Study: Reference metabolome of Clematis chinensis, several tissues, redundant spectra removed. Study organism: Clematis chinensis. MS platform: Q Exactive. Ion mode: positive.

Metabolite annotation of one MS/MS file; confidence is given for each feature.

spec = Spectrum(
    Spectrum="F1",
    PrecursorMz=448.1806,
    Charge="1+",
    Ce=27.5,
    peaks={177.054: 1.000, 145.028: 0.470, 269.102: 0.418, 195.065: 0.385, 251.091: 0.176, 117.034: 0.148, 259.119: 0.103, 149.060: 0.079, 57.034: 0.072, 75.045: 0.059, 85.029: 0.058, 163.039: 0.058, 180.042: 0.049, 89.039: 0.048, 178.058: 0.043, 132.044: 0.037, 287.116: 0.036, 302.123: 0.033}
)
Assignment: C19H30NO11+; most likely C19H26O11 as [M+NH4]+. No structure assigned. Confidence 0.95.
Fragment ions: 57.034 = C3H5O+ | 75.045 = C3H7O2+ | 85.029 = C4H5O2+ | 89.039 = C7H5+ | 117.034 = C8H5O+ | 145.028 = C9H5O2+ | 149.060 = C9H9O2+ | 163.039 = C9H7O3+ | 177.054 = C10H9O3+ | 195.065 = C10H11O4+ | 251.091 = C13H15O5+ (loss of C6H15NO6) | 259.119 = C12H19O6+ (loss of C7H11NO5) | 269.102 = C13H17O6+ (loss of C6H13NO5)

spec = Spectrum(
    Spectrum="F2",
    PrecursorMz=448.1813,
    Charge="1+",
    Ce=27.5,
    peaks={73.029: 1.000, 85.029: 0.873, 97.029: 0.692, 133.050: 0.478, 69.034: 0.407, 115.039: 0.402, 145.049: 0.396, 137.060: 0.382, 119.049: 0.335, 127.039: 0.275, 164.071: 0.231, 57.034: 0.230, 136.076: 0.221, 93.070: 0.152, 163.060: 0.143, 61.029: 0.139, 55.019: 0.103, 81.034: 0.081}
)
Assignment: Composition C19H30NO11+; not identified further. Confidence 1.00.
Fragment ions: 55.019 = C3H3O+ | 57.034 = C3H5O+ | 61.029 = C2H5O2+ | 69.034 = C4H5O+ | 73.029 = C3H5O2+ | 81.034 = C5H5O+ | 85.029 = C4H5O2+ | 93.070 = C7H9+ | 97.029 = C5H5O2+ | 115.039 = C5H7O3+ | 119.049 = C8H7O+ | 127.039 = C6H7O3+ | 133.050 = C5H9O4+ | 137.060 = C8H9O2+ | 145.049 = C6H9O4+ | 163.060 = C6H11O5+ | 164.071 = C9H10NO2+

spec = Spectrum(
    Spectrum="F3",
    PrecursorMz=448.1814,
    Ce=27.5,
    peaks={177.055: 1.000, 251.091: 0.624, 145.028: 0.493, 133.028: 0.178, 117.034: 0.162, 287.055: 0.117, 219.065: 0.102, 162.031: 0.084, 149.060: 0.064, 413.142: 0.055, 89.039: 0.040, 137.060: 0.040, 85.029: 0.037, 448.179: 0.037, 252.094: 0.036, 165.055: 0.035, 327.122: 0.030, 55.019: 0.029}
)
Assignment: No annotation.

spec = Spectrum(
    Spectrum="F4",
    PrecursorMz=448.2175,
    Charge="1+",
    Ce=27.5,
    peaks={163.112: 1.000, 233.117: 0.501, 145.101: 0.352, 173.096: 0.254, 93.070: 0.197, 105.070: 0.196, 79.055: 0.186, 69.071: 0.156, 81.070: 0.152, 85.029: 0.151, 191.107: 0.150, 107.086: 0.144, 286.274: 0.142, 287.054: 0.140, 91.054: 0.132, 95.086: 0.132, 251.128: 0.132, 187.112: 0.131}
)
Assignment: Composition C20H34NO10+; not identified further. Confidence 0.99.
Fragment ions: 69.071 = C5H9+ | 79.055 = C6H7+ | 81.070 = C6H9+ | 85.029 = C4H5O2+ | 91.054 = C7H7+ | 93.070 = C7H9+ | 95.086 = C7H11+ | 105.070 = C8H9+ | 107.086 = C8H11+ | 145.101 = C11H13+ | 163.112 = C11H15O+ | 173.096 = C12H13O+ | 187.112 = C13H15O+ | 191.107 = C12H15O2+ | 233.117 = C14H17O3+ | 251.128 = C14H19O4+ (loss of C6H15NO6)

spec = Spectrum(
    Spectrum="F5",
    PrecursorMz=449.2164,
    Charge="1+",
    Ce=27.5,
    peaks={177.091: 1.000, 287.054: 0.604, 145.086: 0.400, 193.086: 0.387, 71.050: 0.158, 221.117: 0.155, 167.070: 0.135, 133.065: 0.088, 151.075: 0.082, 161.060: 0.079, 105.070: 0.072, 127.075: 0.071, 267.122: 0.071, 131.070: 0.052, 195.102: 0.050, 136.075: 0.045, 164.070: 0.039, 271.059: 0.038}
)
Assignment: Composition C24H33O8+; not identified further. Confidence 0.96.
Fragment ions: 71.050 = C4H7O+ | 105.070 = C8H9+ | 127.075 = C7H11O2+ | 131.070 = C6H11O3+ | 133.065 = C9H9O+ | 145.086 = C7H13O3+ | 151.075 = C9H11O2+ | 161.060 = C10H9O2+ | 167.070 = C9H11O3+ | 177.091 = C11H13O2+ | 193.086 = C11H13O3+ | 195.102 = C11H15O3+ | 221.117 = C13H17O3+ | 267.122 = C14H19O5+ (loss of C10H14O3)

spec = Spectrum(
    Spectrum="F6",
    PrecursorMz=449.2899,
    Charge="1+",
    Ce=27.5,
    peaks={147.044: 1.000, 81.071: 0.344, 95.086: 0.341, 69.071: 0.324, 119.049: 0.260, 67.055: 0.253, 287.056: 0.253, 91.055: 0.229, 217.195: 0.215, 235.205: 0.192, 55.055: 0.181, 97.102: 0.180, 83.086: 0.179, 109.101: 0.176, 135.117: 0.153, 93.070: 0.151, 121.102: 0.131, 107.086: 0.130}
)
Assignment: C26H41O6+; most likely C26H40O6 as [M+H]+. No structure assigned. Confidence 0.99.
Fragment ions: 55.055 = C4H7+ | 67.055 = C5H7+ | 69.071 = C5H9+ | 81.071 = C6H9+ | 83.086 = C6H11+ | 91.055 = C7H7+ | 93.070 = C7H9+ | 95.086 = C7H11+ | 97.102 = C7H13+ | 107.086 = C8H11+ | 109.101 = C8H13+ | 119.049 = C8H7O+ | 121.102 = C9H13+ | 135.117 = C10H15+ | 147.044 = C9H7O2+ | 217.195 = C16H25+ | 235.205 = C16H27O+

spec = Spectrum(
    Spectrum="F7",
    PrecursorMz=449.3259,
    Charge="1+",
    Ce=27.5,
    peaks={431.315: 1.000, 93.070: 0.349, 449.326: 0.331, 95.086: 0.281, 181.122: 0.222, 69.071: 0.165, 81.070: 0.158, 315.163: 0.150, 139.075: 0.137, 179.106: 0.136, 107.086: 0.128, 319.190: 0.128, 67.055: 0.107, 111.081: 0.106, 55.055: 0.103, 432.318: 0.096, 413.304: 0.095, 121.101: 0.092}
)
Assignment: Tentative composition C27H45O5+. Confidence 0.88.
Fragment ions: 55.055 = C4H7+ | 67.055 = C5H7+ | 69.071 = C5H9+ | 81.070 = C6H9+ | 93.070 = C7H9+ | 95.086 = C7H11+ | 107.086 = C8H11+ | 111.081 = C7H11O+ | 121.101 = C9H13+ | 139.075 = C8H11O2+ | 179.106 = C11H15O2+ | 181.122 = C11H17O2+ | 319.190 = C19H27O4+ (loss of C8H18O) | 413.304 = C27H41O3+ (loss of 2 H2O) | 431.315 = C27H43O4+ (loss of H2O) | 449.326 = C27H45O5+ precursor

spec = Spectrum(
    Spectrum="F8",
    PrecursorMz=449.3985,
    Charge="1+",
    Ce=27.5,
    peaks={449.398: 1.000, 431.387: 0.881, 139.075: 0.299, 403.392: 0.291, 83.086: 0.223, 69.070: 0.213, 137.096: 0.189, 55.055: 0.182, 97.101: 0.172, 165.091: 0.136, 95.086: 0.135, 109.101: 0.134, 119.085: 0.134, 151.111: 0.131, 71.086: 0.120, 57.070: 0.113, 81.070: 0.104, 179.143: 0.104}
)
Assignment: Composition C29H53O3+; not identified further. Confidence 0.91.
Fragment ions: 55.055 = C4H7+ | 57.070 = C4H9+ | 69.070 = C5H9+ | 71.086 = C5H11+ | 81.070 = C6H9+ | 83.086 = C6H11+ | 95.086 = C7H11+ | 97.101 = C7H13+ | 109.101 = C8H13+ | 119.085 = C9H11+ | 137.096 = C9H13O+ | 139.075 = C8H11O2+ | 151.111 = C10H15O+ | 165.091 = C10H13O2+ | 179.143 = C12H19O+ | 403.392 = C28H51O+ (loss of CH2O2) | 431.387 = C29H51O2+ (loss of H2O) | 449.398 = C29H53O3+ precursor

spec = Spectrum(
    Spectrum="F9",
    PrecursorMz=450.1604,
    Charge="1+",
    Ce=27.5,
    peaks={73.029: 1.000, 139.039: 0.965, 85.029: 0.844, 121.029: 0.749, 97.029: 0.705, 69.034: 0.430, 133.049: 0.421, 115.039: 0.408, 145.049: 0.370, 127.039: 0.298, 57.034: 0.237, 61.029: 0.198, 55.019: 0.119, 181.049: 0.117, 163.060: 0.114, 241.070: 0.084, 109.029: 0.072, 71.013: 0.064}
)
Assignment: C18H28NO12+; most likely C18H24O12 as [M+NH4]+. No structure assigned. Class: Organooxygen compounds. Confidence 0.98.
Fragment ions: 55.019 = C3H3O+ | 57.034 = C3H5O+ | 61.029 = C2H5O2+ | 69.034 = C4H5O+ | 71.013 = C3H3O2+ | 73.029 = C3H5O2+ | 85.029 = C4H5O2+ | 97.029 = C5H5O2+ | 109.029 = C6H5O2+ | 115.039 = C5H7O3+ | 121.029 = C7H5O2+ | 127.039 = C6H7O3+ | 133.049 = C5H9O4+ | 139.039 = C7H7O3+ | 145.049 = C6H9O4+ | 163.060 = C6H11O5+ | 181.049 = C9H9O4+ | 241.070 = C11H13O6+
Chance of each structure for C18H24O12 [M+NH4]+: O=C(O)c1ccccc1OC1OC(COC2OCC(O)C(O)C2O)C(O)C(O)C1O (in silico), p=0.05 | O=C(O)c1ccc(OC2OC(COC3OCC(O)C(O)C3O)C(O)C(O)C2O)cc1 (in silico), p=0.04 | O=C(OC1OC(COC2OCC(O)C(O)C2O)C(O)C(O)C1O)c1ccc(O)cc1 (in silico), p=0.03 | O=C(OC1OC(COC2OCC(O)C(O)C2O)C(O)C(O)C1O)c1ccccc1O (in silico), p=0.03 | something else, p=0.85

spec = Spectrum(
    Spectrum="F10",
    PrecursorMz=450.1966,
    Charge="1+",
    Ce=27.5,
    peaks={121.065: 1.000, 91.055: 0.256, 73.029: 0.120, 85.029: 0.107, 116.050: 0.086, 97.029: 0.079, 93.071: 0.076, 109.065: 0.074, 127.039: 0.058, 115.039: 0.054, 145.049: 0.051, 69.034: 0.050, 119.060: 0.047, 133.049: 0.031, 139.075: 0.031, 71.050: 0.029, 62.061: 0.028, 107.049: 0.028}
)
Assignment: C19H32NO11+; most likely C19H28O11 as [M+NH4]+. No structure assigned. Confidence 0.97.
Fragment ions: 69.034 = C4H5O+ | 73.029 = C3H5O2+ | 85.029 = C4H5O2+ | 91.055 = C7H7+ | 93.071 = C7H9+ | 97.029 = C5H5O2+ | 109.065 = C7H9O+ | 115.039 = C5H7O3+ | 121.065 = C8H9O+ | 127.039 = C6H7O3+ | 145.049 = C6H9O4+

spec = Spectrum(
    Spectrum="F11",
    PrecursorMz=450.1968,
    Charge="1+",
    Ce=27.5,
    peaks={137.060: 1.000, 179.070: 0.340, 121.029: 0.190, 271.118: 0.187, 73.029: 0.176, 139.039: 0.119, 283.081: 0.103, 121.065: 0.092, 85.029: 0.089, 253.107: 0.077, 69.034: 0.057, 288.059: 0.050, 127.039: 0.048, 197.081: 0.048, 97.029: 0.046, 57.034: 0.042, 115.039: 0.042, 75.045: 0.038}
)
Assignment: C19H32NO11+; most likely C19H28O11 as [M+NH4]+. No structure assigned. Confidence 0.95.
Fragment ions: 57.034 = C3H5O+ | 69.034 = C4H5O+ | 73.029 = C3H5O2+ | 85.029 = C4H5O2+ | 97.029 = C5H5O2+ | 115.039 = C5H7O3+ | 121.029 = C7H5O2+ | 121.065 = C8H9O+ | 127.039 = C6H7O3+ | 137.060 = C8H9O2+ | 139.039 = C7H7O3+ | 179.070 = C10H11O3+ | 197.081 = C10H13O4+ | 253.107 = C13H17O5+ (loss of C6H15NO6) | 271.118 = C13H19O6+ (loss of C6H13NO5)

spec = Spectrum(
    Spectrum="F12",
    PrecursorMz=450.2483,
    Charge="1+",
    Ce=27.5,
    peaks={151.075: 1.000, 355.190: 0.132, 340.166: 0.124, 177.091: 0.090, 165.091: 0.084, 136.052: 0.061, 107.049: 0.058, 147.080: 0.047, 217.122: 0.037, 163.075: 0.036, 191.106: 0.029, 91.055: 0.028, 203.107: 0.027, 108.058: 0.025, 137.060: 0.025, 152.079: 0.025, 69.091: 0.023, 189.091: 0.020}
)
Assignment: C24H36NO7+; most likely C24H32O7 as [M+NH4]+. No structure assigned. Confidence 1.00.
Fragment ions: 107.049 = C7H7O+ | 147.080 = C10H11O+ | 151.075 = C9H11O2+ | 165.091 = C10H13O2+ | 177.091 = C11H13O2+ | 340.166 = C21H24O4+• | 355.190 = C22H27O4+ (loss of C2H9NO3)
Chance of each structure for C24H32O7 [M+NH4]+: COc1ccc(CC(CO)C(COC(C)=O)Cc2ccc(OC)c(OC)c2)cc1OC, p=0.49 | something else, p=0.51
